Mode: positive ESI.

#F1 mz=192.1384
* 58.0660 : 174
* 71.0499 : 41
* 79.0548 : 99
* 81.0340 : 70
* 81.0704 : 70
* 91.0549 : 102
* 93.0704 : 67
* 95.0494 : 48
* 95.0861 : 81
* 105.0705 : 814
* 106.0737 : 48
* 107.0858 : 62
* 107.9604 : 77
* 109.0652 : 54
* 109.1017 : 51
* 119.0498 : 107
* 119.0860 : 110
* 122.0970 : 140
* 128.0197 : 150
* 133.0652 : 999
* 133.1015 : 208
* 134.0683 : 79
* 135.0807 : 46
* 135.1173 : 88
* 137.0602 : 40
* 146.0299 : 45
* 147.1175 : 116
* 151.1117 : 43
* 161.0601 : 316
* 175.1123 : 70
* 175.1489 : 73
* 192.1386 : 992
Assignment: The ion is C12H18NO+. Retention 15.7 min.
Peak formulas, by exact mass: 58.0660: C3H8N+ | 71.0499: C4H7O+ | 79.0548: C6H7+ | 81.0340: C5H5O+ | 81.0704: C6H9+ | 91.0549: C7H7+ | 93.0704: C7H9+ loss of C5H9NO | 95.0494: C6H7O+ loss of C6H11N | 95.0861: C7H11+ loss of C5H7NO | 105.0705: C8H9+ loss of C4H9NO | 107.0858: C8H11+ loss of C4H7NO | 109.0652: C7H9O+ loss of C5H9N | 109.1017: C8H13+ loss of C4H5NO | 119.0498: C8H7O+ loss of C4H11N | 119.0860: C9H11+ loss of C3H7NO | 122.0970: C8H12N+ loss of C4H6O | 133.0652: C9H9O+ loss of C3H9N | 133.1015: C10H13+ loss of C2H5NO | 135.0807: C9H11O+ loss of C3H7N | 135.1173: C10H15+ loss of C2H3NO | 147.1175: C11H15+ loss of CH3NO | 151.1117: C10H15O+ loss of C2H3N | 175.1123: C12H15O+ loss of NH3 | 192.1386: C12H18NO+ (precursor)

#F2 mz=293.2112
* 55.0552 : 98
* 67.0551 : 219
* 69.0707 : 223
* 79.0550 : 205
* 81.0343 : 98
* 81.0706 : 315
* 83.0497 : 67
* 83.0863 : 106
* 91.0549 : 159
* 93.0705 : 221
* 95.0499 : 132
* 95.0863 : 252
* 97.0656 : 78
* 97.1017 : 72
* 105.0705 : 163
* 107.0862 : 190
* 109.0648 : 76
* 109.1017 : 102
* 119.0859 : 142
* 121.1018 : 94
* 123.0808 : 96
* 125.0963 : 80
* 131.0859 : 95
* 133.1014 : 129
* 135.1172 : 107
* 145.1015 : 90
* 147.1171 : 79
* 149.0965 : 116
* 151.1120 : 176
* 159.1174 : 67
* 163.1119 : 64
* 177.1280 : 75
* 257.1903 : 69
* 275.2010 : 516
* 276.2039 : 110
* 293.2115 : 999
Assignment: The ion is C18H29O3+. Likely class: Fatty Acyls. Retention 15.8 min.
Peak formulas, by exact mass: 55.0552: C4H7+ | 67.0551: C5H7+ | 69.0707: C5H9+ | 79.0550: C6H7+ | 81.0343: C5H5O+ | 81.0706: C6H9+ | 83.0497: C5H7O+ | 83.0863: C6H11+ | 91.0549: C7H7+ | 93.0705: C7H9+ | 95.0499: C6H7O+ | 95.0863: C7H11+ | 97.0656: C6H9O+ | 97.1017: C7H13+ | 105.0705: C8H9+ | 107.0862: C8H11+ | 109.0648: C7H9O+ | 109.1017: C8H13+ | 119.0859: C9H11+ | 121.1018: C9H13+ | 123.0808: C8H11O+ | 125.0963: C8H13O+ | 131.0859: C10H11+ | 133.1014: C10H13+ | 135.1172: C10H15+ | 145.1015: C11H13+ | 147.1171: C11H15+ | 149.0965: C10H13O+ | 151.1120: C10H15O+ | 159.1174: C12H15+ | 163.1119: C11H15O+ | 177.1280: C12H17O+ | 257.1903: C18H25O+ loss of 2 H2O | 275.2010: C18H27O2+ loss of H2O | 293.2115: C18H29O3+ (precursor)

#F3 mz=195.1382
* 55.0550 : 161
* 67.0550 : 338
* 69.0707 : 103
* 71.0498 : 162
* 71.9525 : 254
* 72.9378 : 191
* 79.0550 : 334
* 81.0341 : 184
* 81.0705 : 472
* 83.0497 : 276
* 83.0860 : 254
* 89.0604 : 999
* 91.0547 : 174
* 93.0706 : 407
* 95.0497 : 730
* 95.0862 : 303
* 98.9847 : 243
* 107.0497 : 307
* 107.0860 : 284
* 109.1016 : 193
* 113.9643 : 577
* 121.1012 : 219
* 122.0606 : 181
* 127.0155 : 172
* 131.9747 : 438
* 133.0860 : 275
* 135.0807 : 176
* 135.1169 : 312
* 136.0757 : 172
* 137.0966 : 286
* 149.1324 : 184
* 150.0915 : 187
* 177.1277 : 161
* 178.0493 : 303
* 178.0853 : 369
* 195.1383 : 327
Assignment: The ion is C12H19O2+. May be an in-source fragment. Retention 15.8 min.
Peak formulas, by exact mass: 55.0550: C4H7+ | 67.0550: C5H7+ | 69.0707: C5H9+ | 71.0498: C4H7O+ | 79.0550: C6H7+ | 81.0341: C5H5O+ | 81.0705: C6H9+ | 83.0497: C5H7O+ | 83.0860: C6H11+ | 91.0547: C7H7+ | 93.0706: C7H9+ | 95.0497: C6H7O+ | 95.0862: C7H11+ | 107.0497: C7H7O+ loss of C5H12O | 107.0860: C8H11+ loss of C4H8O2 | 109.1016: C8H13+ loss of C4H6O2 | 121.1012: C9H13+ loss of C3H6O2 | 135.0807: C9H11O+ loss of C3H8O | 135.1169: C10H15+ loss of C2H4O2 | 137.0966: C9H13O+ loss of C3H6O | 149.1324: C11H17+ loss of CH2O2 | 177.1277: C12H17O+ loss of H2O | 195.1383: C12H19O2+ (precursor)

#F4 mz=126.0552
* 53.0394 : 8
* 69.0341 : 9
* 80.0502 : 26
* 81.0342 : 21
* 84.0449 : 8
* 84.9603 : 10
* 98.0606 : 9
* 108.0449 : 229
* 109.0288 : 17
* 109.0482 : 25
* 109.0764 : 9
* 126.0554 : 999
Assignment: The ion is C6H8NO2+. Retention 15.8 min.
Peak formulas, by exact mass: 80.0502: C5H6N+ loss of CH2O2 | 81.0342: C5H5O+ loss of CH3NO | 108.0449: C6H6NO+ loss of H2O | 109.0288: C6H5O2+ loss of NH3 | 126.0554: C6H8NO2+ (precursor)

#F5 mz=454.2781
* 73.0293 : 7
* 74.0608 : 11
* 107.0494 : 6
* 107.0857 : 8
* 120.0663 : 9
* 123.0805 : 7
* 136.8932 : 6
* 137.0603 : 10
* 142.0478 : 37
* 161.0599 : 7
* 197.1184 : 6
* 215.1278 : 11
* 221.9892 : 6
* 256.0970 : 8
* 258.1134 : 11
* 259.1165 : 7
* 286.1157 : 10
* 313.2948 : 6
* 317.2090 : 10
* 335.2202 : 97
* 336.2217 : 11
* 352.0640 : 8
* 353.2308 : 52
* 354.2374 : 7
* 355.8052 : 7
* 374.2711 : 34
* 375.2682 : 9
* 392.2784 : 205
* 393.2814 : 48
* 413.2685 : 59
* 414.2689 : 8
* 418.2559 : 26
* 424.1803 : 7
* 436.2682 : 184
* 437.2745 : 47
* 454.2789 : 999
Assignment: Likely formula C22H41NO7 ([M+Na]+, ion C22H41NNaO7+). Retention 15.8 min.
Peak formulas, by exact mass: 74.0608: C3H8NO+ | 120.0663: C4H10NO3+ | 137.0603: C8H9O2+ | 142.0478: C4H9NNaO3+ | 215.1278: C11H19O4+ | 335.2202: C18H32NaO4+ | 353.2308: C18H34NaO5+ | 392.2784: C21H39NNaO4+ loss of CH2O3 | 436.2682: C22H39NNaO6+ loss of H2O | 454.2789: C22H41NNaO7+ (precursor)

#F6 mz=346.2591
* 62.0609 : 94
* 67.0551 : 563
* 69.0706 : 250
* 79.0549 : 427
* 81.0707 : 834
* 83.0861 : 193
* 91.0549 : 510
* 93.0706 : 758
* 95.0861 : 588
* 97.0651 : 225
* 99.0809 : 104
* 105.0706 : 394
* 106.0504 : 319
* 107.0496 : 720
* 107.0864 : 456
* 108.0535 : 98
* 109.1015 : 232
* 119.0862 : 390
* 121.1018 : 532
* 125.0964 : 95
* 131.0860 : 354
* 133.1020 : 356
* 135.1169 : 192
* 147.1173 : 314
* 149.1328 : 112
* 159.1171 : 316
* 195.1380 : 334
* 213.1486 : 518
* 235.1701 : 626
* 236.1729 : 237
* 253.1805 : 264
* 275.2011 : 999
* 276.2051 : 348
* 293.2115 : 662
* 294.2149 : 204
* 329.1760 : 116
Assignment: The ion is C18H36NO5+. Retention 15.8 min.
Peak formulas, by exact mass: 67.0551: C5H7+ | 69.0706: C5H9+ | 79.0549: C6H7+ | 81.0707: C6H9+ | 83.0861: C6H11+ | 91.0549: C7H7+ | 93.0706: C7H9+ | 95.0861: C7H11+ | 97.0651: C6H9O+ | 99.0809: C6H11O+ | 105.0706: C8H9+ | 107.0496: C7H7O+ | 107.0864: C8H11+ | 109.1015: C8H13+ | 119.0862: C9H11+ | 121.1018: C9H13+ | 125.0964: C8H13O+ | 131.0860: C10H11+ | 133.1020: C10H13+ | 135.1169: C10H15+ | 147.1173: C11H15+ | 149.1328: C11H17+ | 159.1171: C12H15+ | 213.1486: C12H21O3+ | 235.1701: C15H23O2+ | 253.1805: C15H25O3+ loss of C3H11NO2 | 275.2011: C18H27O2+ loss of H9NO3 | 293.2115: C18H29O3+ loss of 2 H2O + NH3

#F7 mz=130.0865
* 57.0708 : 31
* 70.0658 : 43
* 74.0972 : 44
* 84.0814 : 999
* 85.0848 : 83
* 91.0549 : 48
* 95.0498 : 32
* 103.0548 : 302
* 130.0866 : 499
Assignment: Likely formula C6H11NO2 ([M+H]+, ion C6H12NO2+). Retention 15.9 min.
Peak formulas, by exact mass: 70.0658: C4H8N+ loss of C2H4O2 | 74.0972: C4H12N+ loss of C2O2 | 84.0814: C5H10N+ loss of CH2O2 | 130.0866: C6H12NO2+ (precursor)

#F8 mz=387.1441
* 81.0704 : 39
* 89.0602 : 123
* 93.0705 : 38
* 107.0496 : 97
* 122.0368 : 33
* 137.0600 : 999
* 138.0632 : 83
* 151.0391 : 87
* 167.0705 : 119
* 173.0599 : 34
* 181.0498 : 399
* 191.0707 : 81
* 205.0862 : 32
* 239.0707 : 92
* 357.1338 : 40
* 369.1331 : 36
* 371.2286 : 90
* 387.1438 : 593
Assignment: The ion is C21H23O7+. Retention 15.9 min.
Peak formulas, by exact mass: 89.0602: C4H9O2+ | 107.0496: C7H7O+ | 137.0600: C8H9O2+ | 151.0391: C8H7O3+ | 167.0705: C9H11O3+ | 181.0498: C9H9O4+ | 191.0707: C11H11O3+ | 239.0707: C15H11O3+ | 357.1338: C20H21O6+ loss of CH2O | 387.1438: C21H23O7+ (precursor)

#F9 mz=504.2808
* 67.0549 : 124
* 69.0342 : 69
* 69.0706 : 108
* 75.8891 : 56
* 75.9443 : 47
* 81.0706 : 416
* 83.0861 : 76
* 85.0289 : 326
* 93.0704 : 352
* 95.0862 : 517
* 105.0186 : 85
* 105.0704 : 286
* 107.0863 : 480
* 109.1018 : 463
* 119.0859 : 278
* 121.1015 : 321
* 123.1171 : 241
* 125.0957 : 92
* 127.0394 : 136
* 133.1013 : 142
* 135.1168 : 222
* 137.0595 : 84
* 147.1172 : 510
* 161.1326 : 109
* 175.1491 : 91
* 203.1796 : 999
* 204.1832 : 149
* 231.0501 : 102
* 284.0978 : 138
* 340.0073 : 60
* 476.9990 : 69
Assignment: Likely formula C24H38O10 ([M+NH4]+, ion C24H42NO10+). Retention 15.9 min.
Peak formulas, by exact mass: 67.0549: C5H7+ | 69.0342: C4H5O+ | 69.0706: C5H9+ | 81.0706: C6H9+ | 83.0861: C6H11+ | 85.0289: C4H5O2+ | 93.0704: C7H9+ | 95.0862: C7H11+ | 105.0186: C3H5O4+ | 105.0704: C8H9+ | 107.0863: C8H11+ | 109.1018: C8H13+ | 119.0859: C9H11+ | 121.1015: C9H13+ | 123.1171: C9H15+ | 125.0957: C8H13O+ | 127.0394: C6H7O3+ | 133.1013: C10H13+ | 135.1168: C10H15+ | 137.0595: C8H9O2+ | 147.1172: C11H15+ | 161.1326: C12H17+ | 175.1491: C13H19+ | 203.1796: C15H23+ | 231.0501: C9H11O7+ | 284.0978: C9H18NO9+

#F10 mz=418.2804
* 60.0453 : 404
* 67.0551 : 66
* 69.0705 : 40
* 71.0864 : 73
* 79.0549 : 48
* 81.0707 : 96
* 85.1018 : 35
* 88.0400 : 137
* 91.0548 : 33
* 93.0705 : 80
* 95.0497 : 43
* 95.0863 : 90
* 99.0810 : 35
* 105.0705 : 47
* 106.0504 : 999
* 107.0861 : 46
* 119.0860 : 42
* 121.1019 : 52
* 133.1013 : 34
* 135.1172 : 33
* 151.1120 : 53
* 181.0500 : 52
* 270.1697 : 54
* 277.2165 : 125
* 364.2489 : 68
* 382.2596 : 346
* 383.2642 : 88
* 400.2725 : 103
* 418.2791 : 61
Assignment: Likely formula C21H39NO7 ([M+H]+, ion C21H40NO7+). Likely class: Carboxylic acids and derivatives. Retention 15.9 min.
Peak formulas, by exact mass: 60.0453: C2H6NO+ | 67.0551: C5H7+ | 71.0864: C5H11+ | 79.0549: C6H7+ | 81.0707: C6H9+ | 88.0400: C3H6NO2+ | 93.0705: C7H9+ | 95.0497: C6H7O+ | 95.0863: C7H11+ | 105.0705: C8H9+ | 106.0504: C3H8NO3+ | 107.0861: C8H11+ | 119.0860: C9H11+ | 121.1019: C9H13+ | 151.1120: C10H15O+ | 181.0500: C9H9O4+ | 277.2165: C18H29O2+ | 364.2489: C21H34NO4+ loss of 3 H2O | 382.2596: C21H36NO5+ loss of 2 H2O | 418.2791: C21H40NO7+ (precursor)

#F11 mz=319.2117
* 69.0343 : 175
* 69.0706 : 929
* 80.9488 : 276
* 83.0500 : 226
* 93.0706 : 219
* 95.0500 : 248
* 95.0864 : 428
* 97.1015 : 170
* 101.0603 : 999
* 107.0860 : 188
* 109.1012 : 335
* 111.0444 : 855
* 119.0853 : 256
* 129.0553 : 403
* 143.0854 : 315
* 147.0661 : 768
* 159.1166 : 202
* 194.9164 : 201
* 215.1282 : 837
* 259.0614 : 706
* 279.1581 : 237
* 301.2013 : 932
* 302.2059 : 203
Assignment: Likely formula C16H30O6 ([M+H]+, ion C16H31O6+). Likely class: Fatty Acyls. Retention 16.0 min.
Candidates for C16H30O6 [M+H]+, with the chance of each: bis(3-hydroxy-2,2-dimethylpropyl) hexanedioate, CC(C)(CO)COC(=O)CCCCC(=O)OCC(C)(C)CO 0.10 | bis(5-hydroxypentyl) hexanedioate, O=C(CCCCC(=O)OCCCCCO)OCCCCCO 0.08 | bis(2-hydroxypentyl) hexanedioate, CCCC(O)COC(=O)CCCCC(=O)OCC(O)CCC 0.06 | bis(3-hydroxypentyl) hexanedioate, CCC(O)CCOC(=O)CCCCC(=O)OCCC(O)CC 0.06 | bis(4-hydroxypentyl) hexanedioate, CC(O)CCCOC(=O)CCCCC(=O)OCCCC(C)O 0.05 | something else 0.65
Peak formulas, by exact mass: 69.0343: C4H5O+ | 69.0706: C5H9+ | 83.0500: C5H7O+ | 93.0706: C7H9+ | 95.0500: C6H7O+ | 95.0864: C7H11+ | 97.1015: C7H13+ | 101.0603: C5H9O2+ | 107.0860: C8H11+ | 109.1012: C8H13+ | 111.0444: C6H7O2+ | 119.0853: C9H11+ | 129.0553: C6H9O3+ | 143.0854: C11H11+ | 147.0661: C6H11O4+ | 159.1166: C12H15+ | 215.1282: C11H19O4+ | 301.2013: C16H29O5+ loss of H2O

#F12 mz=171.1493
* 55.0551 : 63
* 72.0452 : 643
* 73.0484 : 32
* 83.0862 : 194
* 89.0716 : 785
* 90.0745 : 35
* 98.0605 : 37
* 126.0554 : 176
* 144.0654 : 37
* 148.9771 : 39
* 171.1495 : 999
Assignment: Likely formula C9H18N2O ([M+H]+, ion C9H19N2O+). Retention 16.0 min.
Candidates for C9H18N2O [M+H]+, with the chance of each: 3-Cyclohexyl-1,1-dimethylurea, CN(C)C(=O)NC1CCCCC1 0.20 | something else 0.80
Peak formulas, by exact mass: 55.0551: C4H7+ | 72.0452: C3H6NO+ loss of C6H13N | 83.0862: C6H11+ loss of C3H8N2O | 89.0716: C3H9N2O+ loss of C6H10 | 98.0605: C5H8NO+ loss of C4H11N | 171.1495: C9H19N2O+ (precursor)

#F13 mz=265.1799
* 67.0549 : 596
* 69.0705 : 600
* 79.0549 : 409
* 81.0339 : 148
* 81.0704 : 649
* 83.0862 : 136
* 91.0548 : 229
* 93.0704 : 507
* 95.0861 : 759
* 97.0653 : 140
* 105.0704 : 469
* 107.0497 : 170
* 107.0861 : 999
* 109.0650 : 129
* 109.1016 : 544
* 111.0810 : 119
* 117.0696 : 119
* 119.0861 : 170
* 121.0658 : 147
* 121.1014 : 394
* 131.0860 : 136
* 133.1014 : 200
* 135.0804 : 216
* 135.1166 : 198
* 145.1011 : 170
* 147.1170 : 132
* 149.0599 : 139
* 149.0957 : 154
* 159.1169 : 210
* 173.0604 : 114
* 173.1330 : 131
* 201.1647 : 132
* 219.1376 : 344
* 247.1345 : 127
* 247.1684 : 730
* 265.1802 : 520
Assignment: The ion is C16H25O3+. Retention 16.0 min.
Peak formulas, by exact mass: 67.0549: C5H7+ | 69.0705: C5H9+ | 79.0549: C6H7+ | 81.0339: C5H5O+ | 81.0704: C6H9+ | 83.0862: C6H11+ | 91.0548: C7H7+ | 93.0704: C7H9+ | 95.0861: C7H11+ | 97.0653: C6H9O+ | 105.0704: C8H9+ | 107.0497: C7H7O+ | 107.0861: C8H11+ | 109.0650: C7H9O+ | 109.1016: C8H13+ | 111.0810: C7H11O+ | 117.0696: C9H9+ | 119.0861: C9H11+ | 121.0658: C8H9O+ | 121.1014: C9H13+ | 131.0860: C10H11+ | 133.1014: C10H13+ | 135.0804: C9H11O+ | 135.1166: C10H15+ | 145.1011: C11H13+ | 147.1170: C11H15+ | 149.0599: C9H9O2+ | 149.0957: C10H13O+ | 159.1169: C12H15+ | 173.1330: C13H17+ loss of C3H8O3 | 201.1647: C15H21+ loss of CH2O2 + H2O | 265.1802: C16H25O3+ (precursor)

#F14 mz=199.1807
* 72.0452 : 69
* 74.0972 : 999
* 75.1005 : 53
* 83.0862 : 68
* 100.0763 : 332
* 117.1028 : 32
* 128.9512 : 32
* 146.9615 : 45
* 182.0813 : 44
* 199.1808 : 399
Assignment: Likely formula C11H22N2O ([M+H]+, ion C11H23N2O+). Likely class: Organic carbonic acids and derivatives. Retention 16.2 min.
Candidates for C11H22N2O [M+H]+, with the chance of each: 3-cyclohexyl-1,1-diethylurea, CCN(CC)C(=O)NC1CCCCC1 0.17 | 3-(cyclopentylmethyl)-1,1-diethylurea, CCN(CC)C(=O)NCC1CCCC1 0.05 | something else 0.78
Peak formulas, by exact mass: 72.0452: C3H6NO+ | 74.0972: C4H12N+ | 83.0862: C6H11+ | 100.0763: C5H10NO+ loss of C6H13N | 199.1808: C11H23N2O+ (precursor)

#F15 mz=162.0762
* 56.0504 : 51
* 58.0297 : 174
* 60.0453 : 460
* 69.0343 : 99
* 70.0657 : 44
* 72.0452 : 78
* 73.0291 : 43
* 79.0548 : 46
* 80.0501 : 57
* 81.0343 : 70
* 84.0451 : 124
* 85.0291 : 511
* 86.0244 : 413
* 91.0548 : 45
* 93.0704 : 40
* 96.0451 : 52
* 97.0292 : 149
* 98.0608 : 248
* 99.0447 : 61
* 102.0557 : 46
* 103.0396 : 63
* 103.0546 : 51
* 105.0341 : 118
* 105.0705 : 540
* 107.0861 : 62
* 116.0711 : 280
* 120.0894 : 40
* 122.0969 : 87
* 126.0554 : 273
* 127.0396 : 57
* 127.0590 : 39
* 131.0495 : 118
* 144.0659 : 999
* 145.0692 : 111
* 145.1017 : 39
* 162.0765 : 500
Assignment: The ion is C6H12NO4+. Retention 16.2 min.
Candidates, with the chance of each: 2-amino-3,4,5,6-tetrahydroxyhexanal, NC(C=O)C(O)C(O)C(O)CO as [M+H-H2O]+ 0.11 | Glucosamine, NC1C(O)OC(CO)C(O)C1O as [M+H-H2O]+ 0.05 | 3-amino-2,3-dideoxy-scyllo-inosose, NC1CC(=O)C(O)C(O)C1O as [M+H]+ 0.03 | something else 0.81
Peak formulas, by exact mass: 56.0504: C3H6N+ | 58.0297: C2H4NO+ | 60.0453: C2H6NO+ | 69.0343: C4H5O+ loss of C2H7NO3 | 70.0657: C4H8N+ loss of C2H4O4 | 72.0452: C3H6NO+ loss of C3H6O3 | 73.0291: C3H5O2+ loss of C3H7NO2 | 80.0501: C5H6N+ loss of CH6O4 | 81.0343: C5H5O+ loss of CH7NO3 | 84.0451: C4H6NO+ loss of C2H6O3 | 85.0291: C4H5O2+ loss of C2H7NO2 | 86.0244: C3H4NO2+ loss of C3H8O2 | 96.0451: C5H6NO+ loss of CH6O3 | 97.0292: C5H5O2+ loss of CH7NO2 | 98.0608: C5H8NO+ loss of CH2O2 + H2O | 99.0447: C5H7O2+ loss of CH5NO2 | 102.0557: C4H8NO2+ loss of C2H4O2 | 103.0396: C4H7O3+ loss of C2H5NO | 116.0711: C5H10NO2+ loss of CH2O2 | 126.0554: C6H8NO2+ loss of 2 H2O | 127.0396: C6H7O3+ loss of H2O + NH3 | 144.0659: C6H10NO3+ loss of H2O | 162.0765: C6H12NO4+ (precursor)

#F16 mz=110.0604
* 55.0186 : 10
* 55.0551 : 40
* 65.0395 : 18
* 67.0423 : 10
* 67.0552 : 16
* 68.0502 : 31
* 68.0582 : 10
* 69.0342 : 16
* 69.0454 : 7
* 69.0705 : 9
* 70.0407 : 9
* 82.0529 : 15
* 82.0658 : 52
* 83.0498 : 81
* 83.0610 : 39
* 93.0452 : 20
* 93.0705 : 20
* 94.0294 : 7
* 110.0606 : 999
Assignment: The ion is C6H8NO+. Retention 16.3 min.
Peak formulas, by exact mass: 55.0186: C3H3O+ loss of C3H5N | 55.0551: C4H7+ loss of C2HNO | 65.0395: C5H5+ loss of CH3NO | 67.0552: C5H7+ loss of HNCO | 68.0502: C4H6N+ loss of C2H2O | 69.0342: C4H5O+ loss of C2H3N | 82.0658: C5H8N+ loss of CO | 83.0498: C5H7O+ loss of HCN | 94.0294: C5H4NO+ loss of CH4 | 110.0606: C6H8NO+ (precursor)

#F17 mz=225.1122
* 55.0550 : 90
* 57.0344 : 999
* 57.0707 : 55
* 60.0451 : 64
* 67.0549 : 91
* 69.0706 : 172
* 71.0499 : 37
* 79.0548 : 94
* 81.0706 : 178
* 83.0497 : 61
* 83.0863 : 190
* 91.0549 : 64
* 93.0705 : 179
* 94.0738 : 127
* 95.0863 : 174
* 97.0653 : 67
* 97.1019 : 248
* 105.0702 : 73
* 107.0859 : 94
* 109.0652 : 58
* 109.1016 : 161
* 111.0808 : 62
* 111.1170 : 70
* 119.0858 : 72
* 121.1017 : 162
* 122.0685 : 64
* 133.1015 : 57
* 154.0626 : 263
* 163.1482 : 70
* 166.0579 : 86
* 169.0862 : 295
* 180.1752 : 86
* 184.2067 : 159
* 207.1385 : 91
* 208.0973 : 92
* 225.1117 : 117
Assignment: Likely formula C12H16O4 ([M+H]+, ion C12H17O4+). Retention 16.3 min.
Peak formulas, by exact mass: 55.0550: C4H7+ | 57.0344: C3H5O+ | 57.0707: C4H9+ | 67.0549: C5H7+ | 69.0706: C5H9+ | 79.0548: C6H7+ | 81.0706: C6H9+ | 83.0497: C5H7O+ | 83.0863: C6H11+ | 91.0549: C7H7+ | 93.0705: C7H9+ | 95.0863: C7H11+ | 97.0653: C6H9O+ | 97.1019: C7H13+ | 105.0702: C8H9+ | 107.0859: C8H11+ | 109.0652: C7H9O+ | 109.1016: C8H13+ | 111.0808: C7H11O+ | 111.1170: C8H15+ | 119.0858: C9H11+ | 121.1017: C9H13+ | 133.1015: C10H13+ loss of C2H4O4 | 154.0626: C8H10O3+• | 169.0862: C9H13O3+ loss of C3H4O | 225.1117: C12H17O4+ (precursor)

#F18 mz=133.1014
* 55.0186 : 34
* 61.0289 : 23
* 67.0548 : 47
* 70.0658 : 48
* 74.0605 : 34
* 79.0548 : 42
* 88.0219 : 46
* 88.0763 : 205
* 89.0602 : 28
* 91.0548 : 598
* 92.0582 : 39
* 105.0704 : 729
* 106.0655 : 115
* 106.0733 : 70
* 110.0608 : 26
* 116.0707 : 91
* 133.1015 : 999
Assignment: The ion is C10H13+. Likely class: Benzene and substituted derivatives. Retention 16.3 min.
Peak formulas, by exact mass: 67.0548: C5H7+ loss of C5H6 | 79.0548: C6H7+ loss of C4H6 | 91.0548: C7H7+ loss of C3H6 | 105.0704: C8H9+ loss of C2H4 | 133.1015: C10H13+ (precursor)

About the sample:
Sample origin: Cyrtopodium glutiniferum
Mass spectrometer: Q Exactive Plus
Preparation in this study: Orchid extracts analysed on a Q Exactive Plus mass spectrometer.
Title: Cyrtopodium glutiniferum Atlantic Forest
